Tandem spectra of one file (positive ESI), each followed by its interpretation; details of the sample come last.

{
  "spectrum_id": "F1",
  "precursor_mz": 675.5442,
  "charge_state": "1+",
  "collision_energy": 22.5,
  "msms": [[184.073, 100, "C5H15NO4P+"]]
}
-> C37H76N2O6P+; most likely C37H75N2O6P as [M+H]+. No structure assigned. RT 387 s.

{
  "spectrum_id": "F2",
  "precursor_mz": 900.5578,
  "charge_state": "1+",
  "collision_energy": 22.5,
  "msms": [[95.085, 2], [313.274, 6, "C19H37O3+"], [623.503, 100], [623.608, 2]]
}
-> Lipid: PI 38:6 (C47H79O13P, [M+NH4]+). Only the total of carbons and double bonds is known. RT 397 s.

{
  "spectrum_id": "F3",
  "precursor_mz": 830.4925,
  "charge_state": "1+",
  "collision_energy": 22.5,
  "msms": [[120.966, 8], [184.073, 100], [207.998, 84, "C3H8NNaO6P+"], [247.229, 2], [623.504, 13], [645.486, 29], [743.457, 2], [830.495, 9, "C44H74NNaO10P+ precursor"]]
}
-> The ion is C44H74NNaO10P+. Likely class: Glycerophospholipids. RT 407 s.

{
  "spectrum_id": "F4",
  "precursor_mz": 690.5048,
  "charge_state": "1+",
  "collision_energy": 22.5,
  "msms": [[88.112, 3], [184.073, 100, "C5H15NO4P+"], [690.505, 6, "C37H73NO8P+ precursor"]]
}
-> [M+H]+ of PC 29:1, C37H72NO8P (rule-based lipid annotation). Only the total of carbons and double bonds is known. RT 396 s.

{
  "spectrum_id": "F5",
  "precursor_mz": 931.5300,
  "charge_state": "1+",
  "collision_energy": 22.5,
  "msms": [[216.265, 2], [283.019, 100, "C6H13NaO9P+"], [371.661, 3], [649.517, 15], [671.500, 33], [689.508, 3], [892.650, 3], [913.706, 3], [931.525, 29, "C49H81NaO13P+ precursor"]]
}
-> C49H81NaO13P+; most likely C49H81O13P as [M+Na]+. No structure assigned. Likely class: Glycerophospholipids. RT 404 s.

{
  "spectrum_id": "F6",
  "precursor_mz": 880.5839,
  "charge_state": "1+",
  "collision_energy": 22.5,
  "msms": [[184.073, 100, "C5H15NO4P+"], [880.574, 4]]
}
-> Level 3: PC 44:11 | C52H82NO8P | [M+H]+. RT 407 s.

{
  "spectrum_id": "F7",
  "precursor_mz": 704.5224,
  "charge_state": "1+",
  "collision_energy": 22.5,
  "msms": [[184.073, 100, "C5H15NO4P+"], [704.522, 5, "C38H75NO8P+ precursor"]]
}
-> C38H75NO8P+; most likely C38H74NO8P as [M+H]+. No structure assigned. Likely class: Glycerophospholipids. RT 411 s.

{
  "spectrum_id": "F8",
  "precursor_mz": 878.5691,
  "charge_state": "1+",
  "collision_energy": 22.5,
  "msms": [[184.073, 100, "C5H15NO4P+"], [264.268, 18, "C18H34N+"], [506.491, 2], [518.492, 17, "C34H64NO2+"], [536.503, 15, "C34H66NO3+"], [860.610, 2]]
}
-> [M+H]+ of PC 44:12, C52H80NO8P (rule-based lipid annotation). Sum composition; the individual chains are not resolved. RT 388 s.

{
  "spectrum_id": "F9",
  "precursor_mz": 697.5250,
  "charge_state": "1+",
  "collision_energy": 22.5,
  "msms": [[63.893, 3], [86.097, 20, "C5H12N+"], [88.112, 5, "C5H14N+"], [130.993, 4], [146.983, 7, "C2H5NaO4P+"], [441.075, 5], [514.460, 76], [617.279, 4], [638.451, 100, "C34H66NNaO6P+ (C3H9N lost)"], [697.524, 44, "C37H75N2NaO6P+ precursor"]]
}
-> Lipid SM 32:1;O2 (C37H75N2O6P, [M+Na]+); chains and positions are not fixed. RT 388 s.

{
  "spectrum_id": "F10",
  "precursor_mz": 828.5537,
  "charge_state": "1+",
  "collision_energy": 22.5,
  "msms": [[75.062, 2], [86.096, 2], [92.957, 2], [184.073, 100, "C5H15NO4P+"], [356.710, 3], [393.355, 2], [514.549, 2], [710.511, 3]]
}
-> Lipid: PC 40:9 (C48H78NO8P, [M+H]+). RT 389 s.

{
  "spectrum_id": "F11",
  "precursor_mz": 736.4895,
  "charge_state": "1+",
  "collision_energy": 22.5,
  "msms": [[57.070, 3], [88.112, 4], [95.086, 2], [102.128, 2], [131.086, 2], [184.074, 3], [595.471, 100, "C39H63O4+"]]
}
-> Lipid: PE 36:6 (C41H70NO8P, [M+H]+). RT 407 s.

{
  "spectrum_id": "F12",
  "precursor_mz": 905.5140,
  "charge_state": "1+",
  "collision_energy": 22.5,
  "msms": [[97.092, 3], [101.041, 2], [261.013, 3], [283.019, 100, "C6H13NaO9P+"], [319.282, 3], [623.504, 18], [645.484, 38], [663.480, 4], [849.788, 4], [905.515, 29, "C47H79NaO13P+ precursor"]]
}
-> Lipid PI 38:6 (C47H79O13P, [M+Na]+); chains and positions are not fixed. RT 398 s.

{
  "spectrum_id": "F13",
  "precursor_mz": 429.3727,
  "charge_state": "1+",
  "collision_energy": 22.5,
  "msms": [[57.070, 5, "C4H9+"], [71.086, 9, "C5H11+"], [85.101, 4, "C6H13+"], [88.112, 3], [97.101, 2], [109.101, 3], [163.111, 22, "C11H15O+"], [165.091, 95, "C10H13O2+"], [177.091, 5, "C11H13O2+"], [180.856, 2], [191.107, 11, "C12H15O2+"], [205.123, 10, "C13H17O2+"], [219.138, 9, "C14H19O2+"], [233.153, 3], [317.248, 2], [401.344, 3], [411.364, 4], [429.372, 100, "C29H49O2+ precursor"]]
}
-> The ion is C29H49O2+. RT 388 s.

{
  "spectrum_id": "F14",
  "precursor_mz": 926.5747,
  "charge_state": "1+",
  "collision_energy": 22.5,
  "msms": [[95.086, 3], [265.252, 3], [339.289, 5, "C21H39O3+"], [649.519, 100]]
}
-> Fragments are those of a phosphatidylinositol. Mass fits PI 40:7, C49H81O13P, as [M+NH4]+. RT 403 s.

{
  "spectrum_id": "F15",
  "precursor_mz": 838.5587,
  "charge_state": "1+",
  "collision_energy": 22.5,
  "msms": [[339.289, 100, "C21H39O3+"], [385.273, 46]]
}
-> The ion is C46H81NO10P+. RT 390 s.

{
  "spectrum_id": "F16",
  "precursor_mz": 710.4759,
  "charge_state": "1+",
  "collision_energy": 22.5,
  "msms": [[76.876, 9], [88.112, 21, "C5H14N+"], [102.128, 14, "C6H16N+"], [159.993, 9], [266.871, 11], [285.243, 54, "C17H33O3+"], [308.953, 10], [405.496, 10], [410.277, 11], [468.963, 10], [569.458, 100, "C37H61O4+"]]
}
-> Lipid: PE 34:5 (C39H68NO8P, [M+H]+). RT 386 s.

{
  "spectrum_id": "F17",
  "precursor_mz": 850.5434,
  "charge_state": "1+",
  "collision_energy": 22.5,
  "msms": [[84.093, 2], [97.065, 3], [114.899, 2], [285.244, 4], [313.273, 24, "C19H37O3+"], [327.098, 3], [402.755, 3], [553.844, 3], [573.488, 100, "C37H65O4+"]]
}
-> PI 34:3, C43H77O13P, [M+NH4]+; phosphatidylinositol by its class-specific fragments. Sum composition; the individual chains are not resolved. RT 398 s.

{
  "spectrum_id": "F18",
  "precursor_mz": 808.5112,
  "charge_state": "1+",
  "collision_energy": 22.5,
  "msms": [[67.054, 3], [71.086, 3], [79.054, 2], [81.070, 3], [83.086, 2], [91.054, 3], [93.070, 2], [95.085, 4], [109.101, 3], [131.085, 3], [239.237, 3], [313.273, 6, "C19H37O3+"], [385.274, 2], [623.503, 100]]
}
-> [M+H]+ of PS 38:6, C44H74NO10P (rule-based lipid annotation). RT 406 s.

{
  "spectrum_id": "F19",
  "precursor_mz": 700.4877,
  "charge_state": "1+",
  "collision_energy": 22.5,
  "msms": [[77.955, 4], [86.096, 29, "C5H12N+"], [93.055, 4], [100.129, 5], [102.077, 4], [109.931, 5], [146.982, 100, "C2H5NaO4P+"], [252.738, 5], [264.269, 9], [275.906, 6], [279.247, 5], [495.442, 31, "C31H59O4+"], [517.421, 75, "C31H58NaO4+"], [525.333, 6], [590.192, 5], [641.414, 66, "C33H63NaO8P+ (C3H9N lost)"], [700.491, 71, "C36H72NNaO8P+ precursor"]]
}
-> Level 3: C36H72NO8P | [M+Na]+ | PC 28:0 or isomer. Only the total of carbons and double bonds is known. RT 395 s.

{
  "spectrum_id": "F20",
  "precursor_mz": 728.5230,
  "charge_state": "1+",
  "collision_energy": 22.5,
  "msms": [[184.073, 100, "C5H15NO4P+"], [728.517, 5, "C40H75NO8P+ precursor"]]
}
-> Lipid PC 32:3 (C40H74NO8P, [M+H]+); chains and positions are not fixed. RT 386 s.

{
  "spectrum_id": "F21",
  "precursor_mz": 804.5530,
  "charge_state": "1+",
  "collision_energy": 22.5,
  "msms": [[184.073, 100, "C5H15NO4P+"], [804.554, 5, "C46H79NO8P+ precursor"]]
}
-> C46H79NO8P+; most likely C46H78NO8P as [M+H]+. No structure assigned. Likely class: Glycerophospholipids. RT 408 s.

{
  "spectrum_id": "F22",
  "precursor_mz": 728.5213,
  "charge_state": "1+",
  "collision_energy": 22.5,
  "msms": [[184.073, 100, "C5H15NO4P+"], [728.522, 6, "C40H75NO8P+ precursor"]]
}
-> Lipid PC 32:3 (C40H74NO8P, [M+H]+); chains and positions are not fixed. RT 414 s.

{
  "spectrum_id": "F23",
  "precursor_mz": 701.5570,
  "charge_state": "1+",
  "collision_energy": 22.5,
  "msms": [[86.096, 3], [146.982, 11], [184.073, 100, "C5H15NO4P+"], [496.443, 2], [518.425, 7], [642.418, 6]]
}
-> Lipid SM 34:2;O2 (C39H77N2O6P, [M+H]+); chains and positions are not fixed. RT 396 s.

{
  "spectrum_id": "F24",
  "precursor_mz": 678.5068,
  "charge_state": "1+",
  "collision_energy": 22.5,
  "msms": [[184.073, 100, "C5H15NO4P+"], [678.506, 6, "C36H73NO8P+ precursor"]]
}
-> C36H73NO8P+; most likely C36H72NO8P as [M+H]+. No structure assigned. RT 401 s.

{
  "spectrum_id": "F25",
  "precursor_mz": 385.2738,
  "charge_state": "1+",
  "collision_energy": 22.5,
  "msms": [[67.054, 18, "C5H7+"], [81.070, 32, "C6H9+"], [86.892, 8], [88.112, 9], [91.054, 17, "C7H7+"], [93.070, 12, "C7H9+"], [95.086, 15, "C7H11+"], [107.086, 10, "C8H11+"], [117.070, 13, "C9H9+"], [119.086, 18, "C9H11+"], [121.101, 12, "C9H13+"], [147.116, 11, "C11H15+"], [182.949, 9], [385.272, 100, "C25H37O3+ precursor"]]
}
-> The ion is C25H37O3+. RT 386 s.

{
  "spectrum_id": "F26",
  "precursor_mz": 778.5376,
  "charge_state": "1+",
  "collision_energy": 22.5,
  "msms": [[184.073, 100, "C5H15NO4P+"], [778.536, 5, "C44H77NO8P+ precursor"]]
}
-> C44H77NO8P+; most likely C44H76NO8P as [M+H]+. No structure assigned. Likely class: Glycerophospholipids. RT 394 s.

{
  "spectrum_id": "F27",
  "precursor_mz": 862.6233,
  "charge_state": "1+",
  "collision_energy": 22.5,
  "msms": [[75.064, 3], [79.018, 3], [95.099, 3], [252.267, 4], [264.268, 100, "C18H34N+"], [282.281, 12], [359.226, 4], [384.188, 3], [411.022, 3], [490.502, 6], [502.495, 13], [520.509, 86, "C34H66NO2+"], [792.989, 4], [844.603, 7]]
}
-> Tentative: Hex2Cer 18:1;O2/16:0 (C46H87NO13, [M+H]+). RT 403 s.

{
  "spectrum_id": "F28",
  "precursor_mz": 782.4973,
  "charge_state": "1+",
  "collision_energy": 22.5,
  "msms": [[68.033, 6], [79.890, 5], [131.086, 5, "C10H11+"], [238.277, 6], [313.273, 44, "C19H37O3+"], [521.600, 5], [597.489, 100, "C39H65O4+"]]
}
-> Level 3: PS 36:5 | C42H72NO10P | [M+H]+. RT 385 s.

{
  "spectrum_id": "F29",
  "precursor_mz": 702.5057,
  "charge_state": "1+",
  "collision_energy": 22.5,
  "msms": [[184.073, 100, "C5H15NO4P+"], [702.506, 6, "C38H73NO8P+ precursor"]]
}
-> [M+H]+ of PC 30:2, C38H72NO8P (rule-based lipid annotation). RT 390 s.

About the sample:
Species: Homo sapiens
Acquired on: Thermo Q Exactive Orbitrap
Strain: HepG2
Material: HepG2 cells
Time: 24 h
Method: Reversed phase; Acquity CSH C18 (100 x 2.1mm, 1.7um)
Treatment: desaturase inhibitor
Title: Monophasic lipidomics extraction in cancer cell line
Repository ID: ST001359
